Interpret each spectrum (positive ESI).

dict(id="S1", charge_state="1+", precursor_mz=177.0909, mass_to_charge=[58.066, 91.054, 93.070, 117.070, 119.049, 131.086, 133.065, 149.096, 159.080, 177.091], I=[28, 25, 17, 38, 73, 40, 12, 100, 30, 73], label=["", "C7H7+ loss of C4H6O2", "C7H9+ loss of C4H4O2", "C9H9+ loss of C2H4O2", "C8H7O+ loss of C3H6O", "C10H11+ loss of CH2O2", "C9H9O+ loss of C2H4O", "C10H13O+ loss of CO", "C11H11O+ loss of H2O", "C11H13O2+ precursor"])
Annotation: Ion formula C11H13O2+; adduct and structure open. (p = 1.00). Eluted at 135 s.

dict(id="S2", charge_state="1+", precursor_mz=513.3010, mass_to_charge=[70.065, 86.096, 120.081, 126.022, 335.236, 353.247, 370.274, 388.285, 495.289, 513.300], I=[26, 45, 18, 58, 31, 25, 37, 21, 20, 100], label=["C4H8N+", "C5H12N+", "C8H10N+", "C2H8NO3S+", "", "", "C24H36NO2+", "C24H38NO3+", "C26H43N2O5S+ loss of H2O", "C26H45N2O6S+ precursor"])
Annotation: Tentative composition C26H45N2O6S+. (p = 0.56). Eluted at 168 s.

dict(id="S3", charge_state="1+", precursor_mz=315.1942, mass_to_charge=[107.086, 133.101, 147.081, 159.117, 251.179, 253.195, 269.189, 297.189, 299.199, 315.195], I=[24, 19, 27, 21, 34, 23, 39, 20, 25, 100], label=["C8H11+", "C10H13+", "C10H11O+", "C12H15+", "", "", "C17H26NaO+ loss of CH2O2", "", "", "C18H28NaO3+ precursor"])
Annotation: Ion formula C18H28NaO3+; adduct and structure open. This ion alone may not settle the call. (p = 0.97). Eluted at 187 s.

dict(id="S4", charge_state="1+", precursor_mz=575.3366, mass_to_charge=[70.065, 86.097, 126.022, 159.117, 161.133, 319.242, 337.252, 355.262, 462.267, 480.278], I=[13, 10, 100, 8, 8, 8, 15, 9, 20, 28], label=["C4H8N+", "C5H12N+", "C2H8NO3S+", "C12H15+", "C12H17+", "C16H35N2O2S+", "C16H37N2O3S+", "", "C26H40NO4S+", "C26H42NO5S+ loss of C2H9NO3"])
Annotation: Formula C28H47NO8S ([M+NH4]+), rings plus double bonds: 6. No structure assigned. Eluted at 191 s.

dict(id="S5", charge_state="1+", precursor_mz=301.1791, mass_to_charge=[95.086, 124.076, 131.086, 133.101, 180.102, 237.164, 255.174, 257.128, 283.169, 301.180], I=[11, 22, 100, 14, 99, 23, 11, 33, 14, 58], label=["C7H11+", "", "C10H11+", "C10H13+", "", "C18H21+ loss of CH2O2 + H2O", "C18H23O+ loss of CH2O2", "", "C19H23O2+ loss of H2O", "C19H25O3+ precursor"])
Annotation: Ion formula C19H25O3+; adduct and structure open. (p = 0.97). Eluted at 195 s.

dict(id="S6", charge_state="1+", precursor_mz=216.1595, mass_to_charge=[56.965, 57.070, 85.065, 86.096, 87.100, 132.102, 133.106, 170.154, 188.107, 204.091], I=[4, 18, 16, 100, 8, 61, 5, 5, 10, 5], label=["", "C4H9+", "C5H9O+", "C5H12N+", "", "C6H14NO2+ loss of C5H8O", "", "C10H20NO+ loss of CH2O2", "", ""])
Annotation: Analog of Leu-C7:0 (CCCCCCC(=O)NC(CC(C)C)C(=O)O); mass difference -28.0313, -C2H4. (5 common, 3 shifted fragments) That gives C11H21NO3 ([M+H]+). The scaffold is a hypothesis. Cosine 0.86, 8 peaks. Eluted at 205 s.

dict(id="S7", charge_state="1+", precursor_mz=466.3153, mass_to_charge=[58.066, 76.040, 76.076, 95.086, 107.086, 126.022, 139.050, 147.117, 159.117, 337.252], I=[61, 100, 97, 42, 41, 37, 38, 39, 52, 55], label=["", "C2H6NO2+", "", "C7H11+", "C8H11+", "", "", "C11H15+", "C12H15+", "C24H33O+"])
Annotation: C26H43NO6, [M+H]+: glycohyocholic acid or an isomer (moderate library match). CC(CCC(=O)NCC(=O)O)C1CCC2C3C(O)C(O)C4CC(O)CCC4(C)C3CCC12C. Eluted at 220 s.

dict(id="S8", charge_state="1+", precursor_mz=530.3120, mass_to_charge=[109.101, 126.022, 145.101, 159.117, 351.268, 397.310, 415.321, 476.283, 477.287, 478.275], I=[17, 100, 23, 19, 27, 23, 66, 68, 22, 18], label=["C8H13+", "C2H8NO3S+", "C11H13+", "C12H15+", "C25H35O+", "", "", "C27H42NO4S+ loss of 3 H2O", "", "C27H42O5S+•"])
Annotation: C27H48NO7S+; most likely C27H47NO7S as [M+H]+. No structure assigned. Class: Steroids and steroid derivatives. (p = 0.71). Eluted at 231 s.
Candidates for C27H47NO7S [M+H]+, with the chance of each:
  14% CC(CCCC(=O)NCCS(=O)(=O)O)C1CCC2C3C(O)CC4CC(O)CCC4(C)C3CC(O)C12C (in silico)
  86% none of these

dict(id="S9", charge_state="1+", precursor_mz=289.1427, mass_to_charge=[107.086, 147.117, 161.060, 162.063, 166.086, 173.060, 187.076, 243.138, 245.154, 289.143], I=[4, 4, 100, 12, 13, 12, 10, 12, 4, 33], label=["C8H11+", "C11H15+", "C10H9O2+", "", "", "C11H9O2+", "C12H11O2+", "C16H19O2+ loss of CH2O2", "", "C17H21O4+ precursor"])
Annotation: C17H21O4+; most likely C17H20O4 as [M+H]+. No structure assigned. Class: Prenol lipids. (p = 0.95). Eluted at 232 s.
Candidates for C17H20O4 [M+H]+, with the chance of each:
  44% CC1(C(=O)O)CCCC2(C)c3ccc(O)cc3C(=O)CC12
  56% none of these

dict(id="S10", charge_state="1+", precursor_mz=317.2097, mass_to_charge=[71.086, 81.070, 95.085, 109.101, 147.117, 149.096, 159.117, 253.195, 255.210, 271.205], I=[53, 55, 60, 73, 50, 85, 52, 55, 53, 100], label=["", "C6H9+", "C7H11+", "C8H13+", "C11H15+", "C10H13O+", "C12H15+", "C19H25+ loss of CH2O2 + H2O", "", "C19H27O+ loss of CH2O2"])
Annotation: C20H28O3, [M+H]+: 7-ethenyl-1,4a,7-trimethyl-6-oxo-2,3,4,8,8a,9,10,10a-octahydrophenanthrene-1-carboxylic acid or an isomer (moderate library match). C=CC1(C)CC2CCC3C(C)(C(=O)O)CCCC3(C)C2=CC1=O Ambiguous: 9-hydroxy-1,4a-dimethyl-7-propan-2-yl-2,3,4,9,10,10a-hexahydrophenanthrene-1-carboxylic acid (CC(C)c1ccc2c(c1)C(O)CC1C(C)(C(=O)O)CCCC21C) fits too. Belongs to Lipids and lipid-like molecules > Prenol lipids. Eluted at 320 s.

dict(id="S11", charge_state="1+", precursor_mz=350.3266, mass_to_charge=[57.070, 71.086, 85.101, 89.060, 95.085, 133.086, 151.096, 152.100, 264.268, 333.300], I=[40, 39, 27, 83, 7, 18, 100, 7, 36, 7], label=["C4H9+", "C5H11+", "C6H13+", "", "C7H11+", "", "C6H15O4+", "", "C18H34N+ loss of CH10O4", "C19H41O4+ loss of NH3"])
Annotation: Ion formula C19H44NO4+; adduct and structure open. Class: Organooxygen compounds. (p = 1.00). Eluted at 336 s.

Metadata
Species: Mus musculus
MS platform: Q-Exactive
Preparation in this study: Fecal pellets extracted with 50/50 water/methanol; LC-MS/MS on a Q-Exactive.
Cage: 9
Time: collection 6
Extract: 50/50 water/methanol
Latitude and longitude as deposited: 32.84 N, 117.26 W
Treatment: intermittent hypoxia (IHH)
Material: feces
Setting: In chamber
Dose: 4 weeks
Genotype: LDLR knockout
Medium: high-fat diet
Title: Mouse Fecal Metabolites
Repository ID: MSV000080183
